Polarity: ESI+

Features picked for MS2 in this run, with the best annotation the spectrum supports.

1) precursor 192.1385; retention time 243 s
strong (>30%): 192.1372 [precursor]
medium (5-30%): 119.0487 [C8H7O+ loss of C4H11N]
weak (<5%): 79.0140 140.9532 140.9972 147.0481 150.0698 161.0550 168.9409 170.0741 175.1165 176.0467 187.0050 189.0033 189.0964
Annotation: Composition C12H18NO+; not identified further. Class: Benzene and substituted derivatives. Confidence 0.94.

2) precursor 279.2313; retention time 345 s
strong (>30%): 81.0691 [C6H9+] 95.0844 [C7H11+] 279.2312 [precursor]
medium (5-30%): 109.1011 [C8H13+] 123.1131 137.1315 [C10H17+] 139.1154 147.1168 [C11H15+] 151.1514 152.1567 159.1108 167.1046 173.1301 177.1263 [C12H17O+] 181.1170 191.1387 209.1514 223.1695 [C14H23O2+ loss of C4H8] 261.2243
weak (<5%): 195.1441 215.9766 219.2065
Annotation: Composition C18H31O2+; not identified further. Confidence 1.00.

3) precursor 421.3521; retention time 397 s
strong (>30%): 89.0601 133.0863 239.1481 [C10H23O6+] 421.3521 [precursor]
medium (5-30%): 85.1008 [C6H13+] 99.1209 113.1330 [C8H17+] 134.0940 144.0797 151.1018 177.1111 183.2110 [C13H27+] 195.1204 210.1155 240.1525 271.2645 273.2288 281.1401 318.7106 380.3352 418.3026 419.3112
Annotation: Likely formula C23H48O6 ([M+H]+, ion C23H49O6+). Class: Organooxygen compounds. Confidence 0.93.
Ranked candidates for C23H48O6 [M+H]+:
2-[2-[2-[2-(2-tridecoxyethoxy)ethoxy]ethoxy]ethoxy]ethanol, CCCCCCCCCCCCCOCCOCCOCCOCCOCCO (0.46)
CC(C)CC(C)CC(C)CC(C)COCCOCCOCCOCCOCCO (0.04)
CC(C)CC(C)CCCC(C)CCOCCOCCOCCOCCOCCO (0.03)
none of these (0.47)

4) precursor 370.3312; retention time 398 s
strong (>30%): 106.0860 [C4H12NO2+] 370.3317 [precursor]
medium (5-30%): 88.0753 [C4H10NO+] 89.0756 95.0856 [C7H11+] 265.2623 309.2859 310.2982 352.3145 368.3407
weak (<5%): 85.1012 [C6H13+] 98.1071 107.0900 114.0613 121.0970 131.0802 135.1098 183.0590 241.0161 283.2671 291.0568 360.1529
Annotation: Composition C22H44NO3+; not identified further. Confidence 1.00.

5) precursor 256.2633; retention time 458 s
strong (>30%): 256.2620 [precursor]
medium (5-30%): 95.0850 [C7H11+]
weak (<5%): 233.8931 235.0509
Annotation: Composition C16H34NO+; not identified further. Confidence 0.92.
